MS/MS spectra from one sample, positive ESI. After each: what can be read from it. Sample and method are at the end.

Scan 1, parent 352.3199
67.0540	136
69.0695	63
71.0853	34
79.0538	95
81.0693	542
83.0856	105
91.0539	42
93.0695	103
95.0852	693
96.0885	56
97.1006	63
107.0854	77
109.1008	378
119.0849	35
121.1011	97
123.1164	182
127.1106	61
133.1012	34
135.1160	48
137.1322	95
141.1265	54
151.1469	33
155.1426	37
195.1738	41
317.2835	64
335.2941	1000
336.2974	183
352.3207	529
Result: Likely formula C22H38O2 ([M+NH4]+, ion C22H42NO2+). Likely class: Fatty Acyls. (p = 0.90). tR 14.3 min.
Fragment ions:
- 67.0540 C5H7+
- 69.0695 C5H9+
- 79.0538 C6H7+
- 81.0693 C6H9+
- 83.0856 C6H11+
- 91.0539 C7H7+
- 93.0695 C7H9+
- 95.0852 C7H11+
- 97.1006 C7H13+
- 107.0854 C8H11+
- 109.1008 C8H13+
- 121.1011 C9H13+
- 123.1164 C9H15+
- 127.1106 C8H15O+
- 135.1160 C10H15+
- 137.1322 C10H17+
- 141.1265 C9H17O+
- 195.1738 C13H23O+
- 317.2835 C22H37O+ loss of H2O + NH3
- 335.2941 C22H39O2+ loss of NH3
- 352.3207 C22H42NO2+ (precursor)

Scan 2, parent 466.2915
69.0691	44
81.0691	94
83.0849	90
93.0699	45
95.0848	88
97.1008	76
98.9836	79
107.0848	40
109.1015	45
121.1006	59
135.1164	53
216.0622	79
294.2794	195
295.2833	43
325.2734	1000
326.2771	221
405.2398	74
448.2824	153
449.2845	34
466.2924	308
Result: Fragments are those of a lysophosphatidylethanolamine. Mass fits LPE 17:1, C22H44NO7P, as [M+H]+. The chain is known only by its carbons and double bonds. tR 11.4 min.
Fragment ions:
- 69.0691 C5H9+
- 81.0691 C6H9+
- 83.0849 C6H11+
- 93.0699 C7H9+
- 95.0848 C7H11+
- 97.1008 C7H13+
- 98.9836 H4O4P+
- 107.0848 C8H11+
- 109.1015 C8H13+
- 121.1006 C9H13+
- 135.1164 C10H15+
- 216.0622 C5H15NO6P+
- 325.2734 C20H37O3+
- 405.2398 C20H38O6P+ loss of C2H7NO
- 448.2824 C22H43NO6P+ loss of H2O
- 466.2924 C22H45NO7P+ (precursor)

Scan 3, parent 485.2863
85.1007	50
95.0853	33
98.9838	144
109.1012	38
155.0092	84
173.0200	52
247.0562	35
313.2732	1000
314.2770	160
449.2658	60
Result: C22H45O9P, seen as [M+H]+: LPG 16:0. The spectrum gives chain length, not branching or attachment site. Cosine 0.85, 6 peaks. tR 11.5 min.
Fragment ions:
- 109.1012 C8H13+
- 155.0092 C3H8O5P+
- 173.0200 C3H10O6P+
- 247.0562 C6H16O8P+
- 313.2732 C19H37O3+
- 449.2658 C22H42O7P+ loss of 2 H2O

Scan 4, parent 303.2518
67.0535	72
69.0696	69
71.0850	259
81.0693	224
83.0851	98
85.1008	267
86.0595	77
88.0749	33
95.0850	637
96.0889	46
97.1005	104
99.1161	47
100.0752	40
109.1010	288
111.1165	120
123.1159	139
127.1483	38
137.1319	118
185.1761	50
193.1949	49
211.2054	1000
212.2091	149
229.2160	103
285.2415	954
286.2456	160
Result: MG 14:0, C17H34O4, [M+H]+ (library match). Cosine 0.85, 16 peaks. tR 13.0 min.
Fragment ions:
- 67.0535 C5H7+
- 69.0696 C5H9+
- 71.0850 C5H11+
- 81.0693 C6H9+
- 83.0851 C6H11+
- 85.1008 C6H13+
- 95.0850 C7H11+
- 97.1005 C7H13+
- 109.1010 C8H13+
- 111.1165 C8H15+
- 123.1159 C9H15+
- 137.1319 C10H17+
- 193.1949 C14H25+
- 211.2054 C14H27O+ loss of C3H8O3
- 229.2160 C14H29O2+ loss of C3H6O2
- 285.2415 C17H33O3+ loss of H2O

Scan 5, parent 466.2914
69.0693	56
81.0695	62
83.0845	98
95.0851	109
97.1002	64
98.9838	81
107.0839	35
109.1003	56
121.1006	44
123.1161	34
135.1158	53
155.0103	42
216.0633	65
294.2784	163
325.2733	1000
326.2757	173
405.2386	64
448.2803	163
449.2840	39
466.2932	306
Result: LPE 17:1, C22H44NO7P, [M+H]+; lysophosphatidylethanolamine by its class-specific fragments. tR 11.5 min.
Fragment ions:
- 69.0693 C5H9+
- 81.0695 C6H9+
- 83.0845 C6H11+
- 95.0851 C7H11+
- 97.1002 C7H13+
- 98.9838 H4O4P+
- 109.1003 C8H13+
- 121.1006 C9H13+
- 135.1158 C10H15+
- 155.0103 C3H8O5P+
- 216.0633 C5H15NO6P+
- 294.2784 C19H36NO+
- 325.2733 C20H37O3+
- 405.2386 C20H38O6P+ loss of C2H7NO
- 448.2803 C22H43NO6P+ loss of H2O
- 466.2932 C22H45NO7P+ (precursor)

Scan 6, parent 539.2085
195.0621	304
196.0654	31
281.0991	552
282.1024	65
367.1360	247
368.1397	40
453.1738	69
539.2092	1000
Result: Ion formula C24H36NaO12+; adduct and structure open. (p = 1.00). tR 10.4 min.
Fragment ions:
- 195.0621 C8H12NaO4+
- 281.0991 C12H18NaO6+
- 453.1738 C22H29O10+ loss of C2H7NaO2
- 539.2092 C24H36NaO12+ (precursor)

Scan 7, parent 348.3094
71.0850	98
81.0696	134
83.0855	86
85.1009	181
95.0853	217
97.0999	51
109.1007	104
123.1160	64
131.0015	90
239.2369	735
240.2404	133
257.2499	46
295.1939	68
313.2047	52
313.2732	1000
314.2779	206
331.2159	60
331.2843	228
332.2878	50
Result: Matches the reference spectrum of MG 16:0: C19H38O4, ion [M+NH4]+. The spectrum gives chain length, not branching or attachment site. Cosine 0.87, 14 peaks. tR 14.7 min.
Fragment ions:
- 71.0850 C5H11+
- 81.0696 C6H9+
- 83.0855 C6H11+
- 85.1009 C6H13+
- 95.0853 C7H11+
- 97.0999 C7H13+
- 109.1007 C8H13+
- 123.1160 C9H15+
- 239.2369 C16H31O+
- 313.2732 C19H37O3+ loss of H2O + NH3
- 331.2843 C19H39O4+ loss of NH3

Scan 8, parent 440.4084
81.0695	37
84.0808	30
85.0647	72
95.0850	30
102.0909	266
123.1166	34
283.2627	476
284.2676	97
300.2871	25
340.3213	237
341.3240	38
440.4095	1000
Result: Likely formula C27H53NO3 ([M+H]+, ion C27H54NO3+). (p = 0.95). tR 13.7 min.
Chance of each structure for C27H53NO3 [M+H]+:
- CCCCCCCCCCCCCCCC(=O)OCCN1C(C)(C)CC(O)CC1(C)C (in silico) 0.20
- other 0.80
Fragment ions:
- 81.0695 C6H9+
- 84.0808 C5H10N+
- 85.0647 C5H9O+
- 95.0850 C7H11+
- 102.0909 C5H12NO+
- 123.1166 C9H15+
- 283.2627 C18H35O2+
- 440.4095 C27H54NO3+ (precursor)

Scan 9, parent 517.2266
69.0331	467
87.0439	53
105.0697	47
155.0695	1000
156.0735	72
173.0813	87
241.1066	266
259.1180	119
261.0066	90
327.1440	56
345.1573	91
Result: Likely formula C24H36O12 ([M+H]+, ion C24H37O12+). (p = 0.94). tR 10.3 min.
Chance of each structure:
- CC1CC(=O)OC(C)CC(=O)OC(C)CC(=O)OC(C)CC(=O)OC(C)CC(=O)OC(C)CC(=O)O1 as [M+H]+ 0.49
- CC(O)CC(=O)OC(C)CC(=O)OC(C)CC(=O)OC(C)CC(=O)OC(C)CC(=O)OC(C)CC(=O)O as [M+H-H2O]+ 0.13
- CCC1OC(=O)C(CC)OC(=O)C(CC)OC(=O)C(CC)OC(=O)C(CC)OC(=O)C(CC)OC1=O as [M+H]+ 0.03
- other 0.35
Fragment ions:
- 69.0331 C4H5O+
- 87.0439 C4H7O2+
- 105.0697 C8H9+
- 155.0695 C8H11O3+
- 241.1066 C12H17O5+
- 327.1440 C16H23O7+

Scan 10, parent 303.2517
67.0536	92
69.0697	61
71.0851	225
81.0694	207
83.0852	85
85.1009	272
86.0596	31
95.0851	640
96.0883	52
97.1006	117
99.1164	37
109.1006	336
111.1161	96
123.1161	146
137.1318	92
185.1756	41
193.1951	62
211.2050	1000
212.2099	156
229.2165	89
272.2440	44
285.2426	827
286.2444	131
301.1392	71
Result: [M+H]+ of MG 14:0, C17H34O4; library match, given at the level the spectrum supports. Branching and the place of the chain on the backbone are not determined. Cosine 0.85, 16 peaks. tR 13.1 min.
Fragment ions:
- 67.0536 C5H7+
- 69.0697 C5H9+
- 71.0851 C5H11+
- 81.0694 C6H9+
- 83.0852 C6H11+
- 85.1009 C6H13+
- 95.0851 C7H11+
- 97.1006 C7H13+
- 109.1006 C8H13+
- 111.1161 C8H15+
- 123.1161 C9H15+
- 137.1318 C10H17+
- 193.1951 C14H25+
- 211.2050 C14H27O+ loss of C3H8O3
- 285.2426 C17H33O3+ loss of H2O

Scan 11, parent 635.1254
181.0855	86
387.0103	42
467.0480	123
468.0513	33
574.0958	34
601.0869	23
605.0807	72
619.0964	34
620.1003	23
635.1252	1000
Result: Formula only (level 4): C24H25BrF2N10O4, [M+H]+. tR 10.9 min.
Fragment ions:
- 574.0958 C22H22BrFN9O4+ loss of C2H4FN
- 601.0869 C23H20BrF2N10O3+ loss of CH6O
- 605.0807 C22H20BrF2N10O4+ loss of C2H6
- 619.0964 C23H22BrF2N10O4+ loss of CH4
- 620.1003 C23H23BrF2N10O4+•
- 635.1252 C24H26BrF2N10O4+ (precursor)

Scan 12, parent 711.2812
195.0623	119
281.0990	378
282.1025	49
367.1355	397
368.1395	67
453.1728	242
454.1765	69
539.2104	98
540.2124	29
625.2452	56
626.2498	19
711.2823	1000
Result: Ion formula C32H48NaO16+; adduct and structure open. (p = 0.99). tR 11.9 min.
Fragment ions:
- 195.0623 C8H12NaO4+
- 281.0990 C12H18NaO6+
- 367.1355 C16H24NaO8+
- 539.2104 C26H35O12+
- 711.2823 C32H48NaO16+ (precursor)

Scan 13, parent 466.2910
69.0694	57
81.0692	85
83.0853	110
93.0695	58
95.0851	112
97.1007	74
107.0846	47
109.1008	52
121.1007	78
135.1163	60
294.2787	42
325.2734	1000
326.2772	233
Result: Lipid: LPE 17:1 (C22H44NO7P, [M+H]+). tR 11.2 min.
Fragment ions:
- 69.0694 C5H9+
- 81.0692 C6H9+
- 83.0853 C6H11+
- 93.0695 C7H9+
- 95.0851 C7H11+
- 97.1007 C7H13+
- 107.0846 C8H11+
- 109.1008 C8H13+
- 121.1007 C9H13+
- 135.1163 C10H15+
- 294.2787 C19H36NO+
- 325.2734 C20H37O3+

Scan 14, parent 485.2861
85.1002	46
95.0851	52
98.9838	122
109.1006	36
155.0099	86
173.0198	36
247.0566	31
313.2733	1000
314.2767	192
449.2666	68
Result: [M+H]+ of LPG 16:0, C22H45O9P; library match, given at the level the spectrum supports. The spectrum gives chain length, not branching or attachment site. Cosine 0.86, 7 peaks. tR 11.5 min.
Fragment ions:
- 109.1006 C8H13+
- 155.0099 C3H8O5P+
- 173.0198 C3H10O6P+
- 247.0566 C6H16O8P+
- 313.2733 C19H37O3+

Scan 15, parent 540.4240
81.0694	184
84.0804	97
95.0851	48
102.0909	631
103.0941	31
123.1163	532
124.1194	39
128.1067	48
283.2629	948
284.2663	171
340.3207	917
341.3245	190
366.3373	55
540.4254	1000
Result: Likely formula C31H57NO6 ([M+H]+, ion C31H58NO6+). (p = 0.95). tR 14.1 min.
Chance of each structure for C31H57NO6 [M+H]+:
- CCCCCCCCCCCCCCCC(=O)OCCN1C(C)(C)CC(OC(=O)CCC(=O)O)CC1(C)C (in silico) 0.23
- other 0.77
Fragment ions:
- 81.0694 C6H9+
- 84.0804 C5H10N+
- 95.0851 C7H11+
- 102.0909 C5H12NO+
- 123.1163 C9H15+
- 128.1067 C7H14NO+
- 283.2629 C18H35O2+
- 340.3207 C21H42NO2+
- 540.4254 C31H58NO6+ (precursor)

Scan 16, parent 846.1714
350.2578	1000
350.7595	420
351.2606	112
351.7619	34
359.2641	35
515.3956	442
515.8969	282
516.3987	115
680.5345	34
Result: Unknown. tR 14.7 min.

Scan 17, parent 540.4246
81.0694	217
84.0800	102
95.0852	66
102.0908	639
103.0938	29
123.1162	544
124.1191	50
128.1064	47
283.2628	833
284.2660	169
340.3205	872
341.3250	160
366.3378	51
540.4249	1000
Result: Likely formula C31H57NO6 ([M+H]+, ion C31H58NO6+). Likely class: Fatty Acyls. (p = 0.95). tR 14.0 min.
Chance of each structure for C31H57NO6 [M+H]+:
- CCCCCCCCCCCCCCCC(=O)OCCN1C(C)(C)CC(OC(=O)CCC(=O)O)CC1(C)C (in silico) 0.23
- other 0.77
Fragment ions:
- 81.0694 C6H9+
- 84.0800 C5H10N+
- 95.0852 C7H11+
- 102.0908 C5H12NO+
- 123.1162 C9H15+
- 128.1064 C7H14NO+
- 283.2628 C18H35O2+
- 340.3205 C21H42NO2+
- 540.4249 C31H58NO6+ (precursor)

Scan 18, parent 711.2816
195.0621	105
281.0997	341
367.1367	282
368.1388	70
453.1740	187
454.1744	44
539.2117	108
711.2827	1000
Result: Ion formula C32H48NaO16+; adduct and structure open. (p = 0.99). tR 11.9 min.
Fragment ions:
- 195.0621 C8H12NaO4+
- 281.0997 C12H18NaO6+
- 367.1367 C18H23O8+
- 453.1740 C22H29O10+
- 539.2117 C26H35O12+
- 711.2827 C32H48NaO16+ (precursor)

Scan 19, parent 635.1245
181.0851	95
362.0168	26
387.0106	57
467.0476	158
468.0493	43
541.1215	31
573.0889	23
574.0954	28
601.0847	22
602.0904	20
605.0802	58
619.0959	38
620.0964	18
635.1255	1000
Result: Unknown. tR 11.0 min.

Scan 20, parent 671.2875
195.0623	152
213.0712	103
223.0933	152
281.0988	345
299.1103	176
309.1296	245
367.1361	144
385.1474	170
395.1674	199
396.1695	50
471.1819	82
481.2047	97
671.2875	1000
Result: Likely formula C30H48O15 ([M+Na]+, ion C30H48NaO15+). (p = 0.97). tR 10.9 min.
Fragment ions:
- 195.0623 C8H12NaO4+
- 223.0933 C10H16NaO4+
- 281.0988 C12H18NaO6+
- 309.1296 C14H22NaO6+
- 385.1474 C18H25O9+
- 471.1819 C20H32NaO11+
- 671.2875 C30H48NaO15+ (precursor)

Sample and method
Source: Burkholderia cenocepacia
Instrument: impact II
Method: positive mode, impact II
Medium: M9 minimal medium
Strain: K56-2
Genotype: hmgA mutant (pyomelanin-producing)
Extract: ethyl acetate
Project: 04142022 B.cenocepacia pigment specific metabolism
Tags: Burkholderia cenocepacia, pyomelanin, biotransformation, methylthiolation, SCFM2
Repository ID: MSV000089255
